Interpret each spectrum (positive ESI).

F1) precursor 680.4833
strong (>30%): 439.203 [C26H32O4P+] 495.266 [C30H40O4P+] 551.328 [C34H48O4P+] 607.390 [C38H56O4P+ (loss of C4H11N)]
medium (5-30%): 327.080 383.143 [C22H24O4P+] 384.147 440.201 [C25H31NO4P+] 496.269 497.271 552.331 553.327 608.397 609.392 663.456 [C42H64O4P+ (loss of NH3)] 664.452 [C41H63NO4P+ (loss of CH4)]
weak (<5%): 307.106 551.223
Annotation: Ion formula C42H67NO4P+; adduct and structure open. Likely class: Organic phosphoric acids and derivatives. Confidence 0.94. RT 463 s.

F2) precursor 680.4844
strong (>30%): 383.142 [C22H24O4P+] 439.201 [C26H32O4P+] 495.264 [C30H40O4P+] 496.270 551.327 [C34H48O4P+] 552.331 607.390 [C38H56O4P+ (loss of C4H11N)]
medium (5-30%): 251.050 327.076 328.083 384.146 440.205 441.213 [C26H34O4P+] 497.275 553.341 [C34H50O4P+] 608.392 [C37H55NO4P+ (loss of C5H12)] 609.385 663.448 [C42H64O4P+ (loss of NH3)] 664.453 [C41H63NO4P+ (loss of CH4)] 665.457
weak (<5%): 70.054 147.115 [C11H15+] 243.238 288.964 294.293 307.113 [C23H15O+] 381.924 385.156 [C22H26O4P+] 453.092 472.677 506.273 550.466 607.889 608.465 677.425 677.472
Annotation: Ion formula C42H67NO4P+; adduct and structure open. Likely class: Organic phosphoric acids and derivatives. Confidence 0.94. RT 446 s.

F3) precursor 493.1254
strong (>30%): 258.055 259.064
medium (5-30%): 97.979 99.058 121.109 143.010 165.064 180.092 197.072 198.968 216.043 216.898 230.022 234.046 251.048 260.051 261.053 261.893 294.033 305.985 324.037 [C14H14NO4S2+] 331.003 358.043 372.009 388.040 [C20H15NNaO2S2+] 388.997 394.030 397.792 485.019
weak (<5%): 375.121
Annotation: Best structure, with high confidence: carboxin, CC1=C(C(=O)Nc2ccccc2)SCCO1 (C12H13NO2S, [2M+Na]+). This ion alone may not settle the call. Confidence 0.93. RT 264 s.

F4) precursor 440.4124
strong (>30%): 283.262 [C18H35O2+] 340.319 [C21H42NO2+]
medium (5-30%): 102.092 [C5H12NO+] 284.266 300.287 [C18H38NO2+] 301.292 341.322
weak (<5%): 52.029 95.089 103.096 107.049 109.037 109.104 128.109 135.113 162.089 167.060 183.206 201.155 207.000 219.137 233.230 235.170 [C15H23O2+] 239.898 254.160 283.023 293.079 295.951 340.374 343.340 357.140 393.907 423.402
Annotation: C27H54NO3+; most likely C27H53NO3 as [M+H]+. No structure assigned. Likely class: Fatty Acyls. Confidence 0.93. RT 359 s.
Possible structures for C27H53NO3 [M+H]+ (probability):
CCCCCCCCCCCCCCCC(=O)OCCN1C(C)(C)CC(O)CC1(C)C (in silico) (0.21)
something else (0.79)

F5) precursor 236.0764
strong (>30%): 143.016 [C6H7O2S+ (piece *C(=O)C1=C(C)OCCS1)]
medium (5-30%): 75.896 89.006 [C3H5OS+] 93.058 94.065 [C6H8N+ (piece *Nc1ccccc1)] 104.042 119.087 [C9H11+] 120.967 124.023 [C6H6NS+] 124.040 [C6H6NO2+] 127.028 128.050 [C9H6N+] 132.045 [C8H6NO+] 138.967 145.014 146.064 146.993 148.021 [C8H6NS+ (loss of C4H8O2)] 162.036 [C9H8NS+ (loss of C3H6O2)] 165.020 166.032 [C8H8NOS+ (loss of C4H6O)] 167.042 167.070 177.060 178.068 [C10H12NS+ (loss of C2H2O2)] 179.075 181.064 189.028 195.073 196.081 200.044 211.072 212.016 214.044 216.043 222.059 [C11H12NO2S+ (loss of CH2)]
Annotation: Best structure, with high confidence: carboxin, CC1=C(C(=O)Nc2ccccc2)SCCO1 (C12H13NO2S, [M+H]+). Confidence 1.00. RT 264 s.
Possible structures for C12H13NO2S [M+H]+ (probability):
carboxin, CC1=C(C(=O)Nc2ccccc2)SCCO1 (1.00)
something else (0.00)

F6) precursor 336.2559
strong (>30%): 152.107 [C9H14NO+] 224.127 [C12H18NO3+]
medium (5-30%): 102.880 107.082 109.065 [C7H9O+] 109.104 132.090 140.072 [C7H10NO2+] 141.060 149.088 150.094 150.135 152.141 [C10H18N+] 157.011 162.053 [C9H8NO2+] 179.089 194.079 [C10H12NO3+] 195.083 208.035 225.131 226.136 226.274 249.134 278.050 306.194 321.138 334.110
weak (<5%): 79.922 122.096 182.117 [C10H16NO2+] 196.092 278.076
Annotation: Ion formula C20H34NO3+; adduct and structure open. Confidence 0.94. RT 418 s.

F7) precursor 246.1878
strong (>30%): 230.154 [C15H20NO+ (loss of CH4)] 231.160 246.186 [C16H24NO+ precursor]
medium (5-30%): 174.090 [C11H12NO+ (loss of C5H12)] 200.107 201.115 203.132 214.126 215.130 216.138 [C14H18NO+ (loss of C2H6)] 217.142 232.163
weak (<5%): 132.079 146.099 174.126 188.104 189.114
Annotation: C16H24NO+; most likely C16H23NO as [M+H]+. No structure assigned. Confidence 0.91. RT 387 s.
Possible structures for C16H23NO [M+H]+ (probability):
5,7-ditert-butyl-2-methyl-1,3-benzoxazole, Cc1nc2cc(C(C)(C)C)cc(C(C)(C)C)c2o1 (0.33)
6,8-ditert-butyl-2H-pyrano[2,3-c]pyridine, CC(C)(C)c1cc2c(c(C(C)(C)C)n1)OCC=C2 (0.04)
something else (0.63)

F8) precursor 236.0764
strong (>30%): 143.017 [C6H7O2S+ (piece *C(=O)C1=C(C)OCCS1)]
medium (5-30%): 93.059 94.065 124.023 [C6H6NS+] 132.044 [C8H6NO+] 146.057 162.042 165.030
weak (<5%): 72.037 82.007 85.959 88.918 101.015 106.063 116.016 [C4H6NOS+] 117.039 125.027 148.026 167.042 196.084 198.920 208.046 234.195
Annotation: Best structure, with high confidence: carboxin, CC1=C(C(=O)Nc2ccccc2)SCCO1 (C12H13NO2S, [M+H]+). Likely class: Benzene and substituted derivatives. Confidence 0.95. RT 268 s.
Possible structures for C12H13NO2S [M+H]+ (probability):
carboxin, CC1=C(C(=O)Nc2ccccc2)SCCO1 (0.95)
something else (0.05)

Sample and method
MS platform: maXis
Study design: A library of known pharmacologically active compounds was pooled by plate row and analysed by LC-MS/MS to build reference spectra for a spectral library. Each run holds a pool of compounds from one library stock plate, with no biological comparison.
Run details: dose: 10 µM; run type: standard; extract: methanol
Title: NIH Pharmacologically Active Library
MassIVE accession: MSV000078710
